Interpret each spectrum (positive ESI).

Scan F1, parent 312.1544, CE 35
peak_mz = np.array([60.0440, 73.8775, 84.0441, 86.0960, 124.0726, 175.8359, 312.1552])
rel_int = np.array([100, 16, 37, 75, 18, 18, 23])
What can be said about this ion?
Composition C14H22N3O5+; not identified further. tR 4.8 min.
Assigned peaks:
- m/z 312.1552 precursor
- m/z 86.0960 C5H12N+
- m/z 84.0441 C4H6NO+
- m/z 60.0440 C2H6NO+

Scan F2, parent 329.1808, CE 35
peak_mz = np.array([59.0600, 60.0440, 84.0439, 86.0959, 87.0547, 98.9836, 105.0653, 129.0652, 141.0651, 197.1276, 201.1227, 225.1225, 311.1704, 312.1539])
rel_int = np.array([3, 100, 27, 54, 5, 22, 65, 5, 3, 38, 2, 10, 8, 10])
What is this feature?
Ion C14H25N4O5+, likely [M+H]+ of C14H24N4O5; structure open. tR 4.9 min.
Assigned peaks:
- m/z 312.1539 C14H22N3O5+ (loss of NH3)
- m/z 311.1704 C14H23N4O4+ (loss of H2O)
- m/z 225.1225 C11H17N2O3+
- m/z 197.1276 C10H17N2O2+
- m/z 129.0652 C5H9N2O2+
- m/z 105.0653 C3H9N2O2+
- m/z 87.0547 C3H7N2O+
- m/z 86.0959 C5H12N+
- m/z 84.0439 C4H6NO+
- m/z 60.0440 C2H6NO+
Structure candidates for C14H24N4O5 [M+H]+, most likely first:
- CC(C)CC(NC(=O)C1CCC(=O)N1)C(=O)NC(CO)C(N)=O (in silico): 15%
- other: 85%

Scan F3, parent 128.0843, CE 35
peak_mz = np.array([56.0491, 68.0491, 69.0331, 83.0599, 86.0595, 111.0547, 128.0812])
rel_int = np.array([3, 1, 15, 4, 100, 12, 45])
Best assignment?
Ion C5H10N3O+, likely [M+H]+ of C5H9N3O; structure open. tR 4.9 min.
Assigned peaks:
- m/z 128.0812 precursor
- m/z 111.0547 C5H7N2O+ (loss of NH3)
- m/z 86.0595 C4H8NO+ (loss of CH2N2)
- m/z 83.0599 C4H7N2+ (loss of CH3NO)
- m/z 69.0331 C4H5O+ (loss of CH5N3)
Structure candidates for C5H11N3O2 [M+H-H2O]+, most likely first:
- 4-guanidinobutanoic acid, NC(N)=NCCCC(=O)O: 11%
- other: 89%

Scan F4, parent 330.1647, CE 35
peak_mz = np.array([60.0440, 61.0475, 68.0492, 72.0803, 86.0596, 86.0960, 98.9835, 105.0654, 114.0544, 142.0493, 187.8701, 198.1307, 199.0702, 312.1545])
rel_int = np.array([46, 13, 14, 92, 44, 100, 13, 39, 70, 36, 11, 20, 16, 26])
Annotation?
Ion C14H24N3O6+, likely [M+H]+ of C14H23N3O6; structure open. tR 4.9 min.
Assigned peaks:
- m/z 312.1545 C14H22N3O5+ (loss of H2O)
- m/z 199.0702 C8H11N2O4+
- m/z 142.0493 C6H8NO3+
- m/z 114.0544 C5H8NO2+
- m/z 105.0654 C3H9N2O2+
- m/z 86.0960 C5H12N+
- m/z 86.0596 C4H8NO+
- m/z 72.0803 C4H10N+
- m/z 68.0492 C4H6N+
- m/z 60.0440 C2H6NO+

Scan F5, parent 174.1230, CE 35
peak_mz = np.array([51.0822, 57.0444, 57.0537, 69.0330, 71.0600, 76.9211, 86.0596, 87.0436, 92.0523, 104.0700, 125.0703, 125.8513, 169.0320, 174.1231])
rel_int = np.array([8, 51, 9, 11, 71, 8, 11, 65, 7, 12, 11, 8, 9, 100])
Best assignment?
Ion C7H16N3O2+, likely [M+H]+ of C7H15N3O2; structure open. Likely class: Carboxylic acids and derivatives. tR 4.9 min.
Assigned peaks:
- m/z 174.1231 precursor
- m/z 125.0703 C6H9N2O+ (loss of CH7NO)
- m/z 104.0700 C4H10NO2+ (loss of C3H6N2)
- m/z 87.0436 C4H7O2+ (loss of C3H9N3)
- m/z 86.0596 C4H8NO+ (loss of C3H8N2O)
- m/z 71.0600 C3H7N2+
- m/z 69.0330 C4H5O+
- m/z 57.0444 C2H5N2+
Structure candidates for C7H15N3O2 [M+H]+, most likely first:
- CN=C(NC)NCCCC(=O)O (in silico): 21%
- other: 79%

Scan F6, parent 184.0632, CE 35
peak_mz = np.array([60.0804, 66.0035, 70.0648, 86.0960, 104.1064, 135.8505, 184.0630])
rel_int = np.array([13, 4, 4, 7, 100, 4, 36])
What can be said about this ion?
Composition C5H14NO4S+; not identified further. tR 5.0 min.
Assigned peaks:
- m/z 184.0630 precursor
- m/z 104.1064 C5H14NO+ (loss of SO3)
- m/z 86.0960 C5H12N+ (loss of H2O4S)
- m/z 70.0648 C4H8N+
- m/z 60.0804 C3H10N+

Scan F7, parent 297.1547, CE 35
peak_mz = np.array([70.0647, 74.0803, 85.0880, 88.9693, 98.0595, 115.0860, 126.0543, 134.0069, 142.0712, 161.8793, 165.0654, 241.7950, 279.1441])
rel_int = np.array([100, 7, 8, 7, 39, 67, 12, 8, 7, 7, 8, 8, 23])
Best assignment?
Ion C13H21N4O4+, likely [M+H]+ of C13H20N4O4; structure open. tR 5.0 min.
Assigned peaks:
- m/z 279.1441 C13H19N4O3+ (loss of H2O)
- m/z 165.0654 C8H9N2O2+
- m/z 126.0543 C6H8NO2+
- m/z 115.0860 C5H11N2O+
- m/z 98.0595 C5H8NO+
- m/z 70.0647 C4H8N+
Structure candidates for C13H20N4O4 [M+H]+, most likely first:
- NC(=O)C1CCCN1C(=O)CNC(=O)C1CCCN1C=O (in silico): 13%
- CC(NC(=O)C1CCC(=O)N1)C(=O)N1CCCC1C(N)=O: 4%
- other: 83%

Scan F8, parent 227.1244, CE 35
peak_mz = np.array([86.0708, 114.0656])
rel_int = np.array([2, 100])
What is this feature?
Composition C8H15N6O2+; not identified further. tR 5.1 min.
Assigned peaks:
- m/z 114.0656 C4H8N3O+

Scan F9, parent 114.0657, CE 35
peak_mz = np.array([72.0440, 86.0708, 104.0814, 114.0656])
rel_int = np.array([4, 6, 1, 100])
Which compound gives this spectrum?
Composition C4H8N3O+; not identified further. May be an in-source fragment. tR 5.2 min.
Assigned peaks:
- m/z 114.0656 precursor
- m/z 86.0708 C3H8N3+ (loss of CO)
- m/z 72.0440 C3H6NO+ (loss of CH2N2)

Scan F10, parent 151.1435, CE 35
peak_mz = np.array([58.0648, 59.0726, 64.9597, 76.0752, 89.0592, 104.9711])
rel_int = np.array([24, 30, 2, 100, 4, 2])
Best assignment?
Composition C6H19N2O2+; not identified further. Likely class: Organonitrogen compounds. tR 5.2 min.
Assigned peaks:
- m/z 76.0752 C3H10NO+ (loss of C3H9NO)
- m/z 58.0648 C3H8N+ (loss of C3H11NO2)

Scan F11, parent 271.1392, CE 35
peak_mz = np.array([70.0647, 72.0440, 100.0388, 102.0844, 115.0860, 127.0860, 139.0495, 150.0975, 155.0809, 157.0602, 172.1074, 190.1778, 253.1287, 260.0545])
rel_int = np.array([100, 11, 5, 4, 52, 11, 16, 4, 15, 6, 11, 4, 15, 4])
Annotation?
Ion C11H19N4O4+, likely [M+H]+ of C11H18N4O4; structure open. tR 5.2 min.
Assigned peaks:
- m/z 253.1287 C11H17N4O3+ (loss of H2O)
- m/z 172.1074 C7H14N3O2+ (loss of C4H5NO2)
- m/z 157.0602 C6H9N2O3+
- m/z 155.0809 C7H11N2O2+
- m/z 139.0495 C6H7N2O2+
- m/z 127.0860 C6H11N2O+
- m/z 115.0860 C5H11N2O+
- m/z 100.0388 C4H6NO2+
- m/z 72.0440 C3H6NO+
- m/z 70.0647 C4H8N+
Structure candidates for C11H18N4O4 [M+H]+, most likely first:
- CC(=O)NCC(=O)NCC(=O)N1CCCC1C(N)=O (in silico): 19%
- other: 81%

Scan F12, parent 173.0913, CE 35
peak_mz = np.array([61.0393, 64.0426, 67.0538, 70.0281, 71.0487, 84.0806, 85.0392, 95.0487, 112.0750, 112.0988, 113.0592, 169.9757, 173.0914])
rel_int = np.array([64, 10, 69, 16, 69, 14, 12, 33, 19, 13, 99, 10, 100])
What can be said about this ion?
Ion C7H13N2O3+, likely [M+H]+ of C7H12N2O3; structure open. tR 5.3 min.
Assigned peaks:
- m/z 173.0914 precursor
- m/z 113.0592 C6H9O2+ (loss of CH4N2O)
- m/z 112.0750 C6H10NO+ (loss of CH3NO2)
- m/z 95.0487 C6H7O+ (loss of CH6N2O2)
- m/z 85.0392 C3H5N2O+ (loss of C4H8O2)
- m/z 84.0806 C5H10N+ (loss of C2H3NO3)
- m/z 71.0487 C4H7O+
- m/z 70.0281 C3H4NO+
- m/z 67.0538 C5H7+

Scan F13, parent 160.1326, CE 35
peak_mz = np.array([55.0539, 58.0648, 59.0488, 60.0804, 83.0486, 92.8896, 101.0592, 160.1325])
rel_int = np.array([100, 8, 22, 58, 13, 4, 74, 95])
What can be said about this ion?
Composition C8H18NO2+; not identified further. May be an in-source fragment. tR 5.3 min.
Assigned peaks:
- m/z 160.1325 precursor
- m/z 101.0592 C5H9O2+ (loss of C3H9N)
- m/z 83.0486 C5H7O+ (loss of C3H11NO)
- m/z 60.0804 C3H10N+
- m/z 59.0488 C3H7O+
- m/z 58.0648 C3H8N+
- m/z 55.0539 C4H7+

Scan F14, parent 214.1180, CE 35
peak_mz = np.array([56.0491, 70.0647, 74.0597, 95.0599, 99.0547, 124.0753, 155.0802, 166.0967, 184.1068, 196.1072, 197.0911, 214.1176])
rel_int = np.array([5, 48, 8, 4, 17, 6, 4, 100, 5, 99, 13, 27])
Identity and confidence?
Ion C9H16N3O3+, likely [M+H]+ of C9H15N3O3; structure open. tR 5.3 min.
Assigned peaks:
- m/z 214.1176 precursor
- m/z 197.0911 C9H13N2O3+ (loss of NH3)
- m/z 196.1072 C9H14N3O2+ (loss of H2O)
- m/z 184.1068 C8H14N3O2+ (loss of CH2O)
- m/z 166.0967 C8H12N3O+ (loss of CH4O2)
- m/z 155.0802 C7H11N2O2+ (loss of C2H5NO)
- m/z 124.0753 C7H10NO+ (loss of C2H6N2O2)
- m/z 99.0547 C4H7N2O+
- m/z 74.0597 C3H8NO+
- m/z 70.0647 C4H8N+
- m/z 56.0491 C3H6N+

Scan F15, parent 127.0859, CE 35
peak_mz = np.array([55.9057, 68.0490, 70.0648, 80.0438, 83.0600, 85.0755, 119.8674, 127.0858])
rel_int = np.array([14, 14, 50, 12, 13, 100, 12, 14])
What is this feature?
Composition C6H11N2O+; not identified further. tR 5.4 min.
Assigned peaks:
- m/z 127.0858 precursor
- m/z 85.0755 C4H9N2+ (loss of C2H2O)
- m/z 83.0600 C4H7N2+ (loss of C2H4O)
- m/z 70.0648 C4H8N+ (loss of C2H3NO)
- m/z 68.0490 C4H6N+ (loss of C2H5NO)

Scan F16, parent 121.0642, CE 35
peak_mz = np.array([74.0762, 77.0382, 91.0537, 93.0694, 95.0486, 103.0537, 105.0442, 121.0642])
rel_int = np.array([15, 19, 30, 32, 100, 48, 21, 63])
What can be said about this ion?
Composition C8H9O+; not identified further. tR 5.4 min.
Assigned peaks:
- m/z 121.0642 precursor
- m/z 103.0537 C8H7+ (loss of H2O)
- m/z 95.0486 C6H7O+ (loss of C2H2)
- m/z 93.0694 C7H9+ (loss of CO)
- m/z 91.0537 C7H7+ (loss of CH2O)
- m/z 77.0382 C6H5+ (loss of C2H4O)

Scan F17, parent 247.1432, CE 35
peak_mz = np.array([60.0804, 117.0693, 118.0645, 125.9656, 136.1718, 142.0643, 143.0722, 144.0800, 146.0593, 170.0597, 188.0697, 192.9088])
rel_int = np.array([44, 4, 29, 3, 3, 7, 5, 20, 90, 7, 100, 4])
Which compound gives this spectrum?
[M+H]+ of Hypaphorine (C14H18N2O2); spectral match. C[N+](C)(C)C(Cc1c[nH]c2ccccc12)C(=O)[O-]. Class: Organic acids and derivatives / Carboxylic acids and derivatives. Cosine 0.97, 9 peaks. tR 5.4 min.
Assigned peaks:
- m/z 188.0697 C11H10NO2+ (loss of C3H9N)
- m/z 170.0597 C11H8NO+ (loss of C3H11NO)
- m/z 146.0593 C9H8NO+
- m/z 144.0800 C10H10N+
- m/z 142.0643 C10H8N+
- m/z 118.0645 C8H8N+ (*c1c[nH]c2ccccc12)
- m/z 117.0693 C9H9+
- m/z 60.0804 C3H10N+ protonated trimethylamine

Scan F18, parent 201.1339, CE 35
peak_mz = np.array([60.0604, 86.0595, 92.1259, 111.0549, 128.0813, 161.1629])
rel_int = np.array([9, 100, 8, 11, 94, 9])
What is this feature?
Composition C8H17N4O2+; not identified further. tR 5.4 min.
Assigned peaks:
- m/z 128.0813 C5H10N3O+ (loss of C3H7NO)
- m/z 111.0549 C5H7N2O+ (loss of C3H10N2O)
- m/z 86.0595 C4H8NO+

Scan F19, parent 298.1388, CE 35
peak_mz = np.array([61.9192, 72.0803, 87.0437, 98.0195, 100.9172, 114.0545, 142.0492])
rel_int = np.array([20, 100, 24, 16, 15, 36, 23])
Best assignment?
Composition C13H20N3O5+; not identified further. tR 5.4 min.
Assigned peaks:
- m/z 142.0492 C6H8NO3+
- m/z 114.0545 C5H8NO2+
- m/z 87.0437 C4H7O2+
- m/z 72.0803 C4H10N+

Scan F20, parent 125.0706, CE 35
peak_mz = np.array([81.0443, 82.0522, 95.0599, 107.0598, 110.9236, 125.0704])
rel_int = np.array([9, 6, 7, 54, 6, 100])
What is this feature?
Ion C6H9N2O+, likely [M+H]+ of C6H8N2O; structure open. tR 5.7 min.
Assigned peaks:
- m/z 125.0704 precursor
- m/z 107.0598 C6H7N2+ (loss of H2O)
- m/z 95.0599 C5H7N2+ (loss of CH2O)
- m/z 81.0443 C4H5N2+ (loss of C2H4O)
Structure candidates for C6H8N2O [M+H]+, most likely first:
- 6,7-dihydro-5H-pyrrolo[1,2-a]imidazol-6-ol, OC1Cc2nccn2C1: 27%
- 3-(1H-imidazol-5-yl)prop-1-en-1-ol, OC=CCc1cnc[nH]1: 8%
- other: 65%

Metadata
Organism: Homo sapiens
Acquired on: Obitrap ID-X Tribrid
Clinical group: deceased body donor
Decomposition stage: Fresh
Time: 2-10 days (fresh, pre-placement)
Material: tibial bone
Method: HILIC, positive ESI, metabolomics
Study: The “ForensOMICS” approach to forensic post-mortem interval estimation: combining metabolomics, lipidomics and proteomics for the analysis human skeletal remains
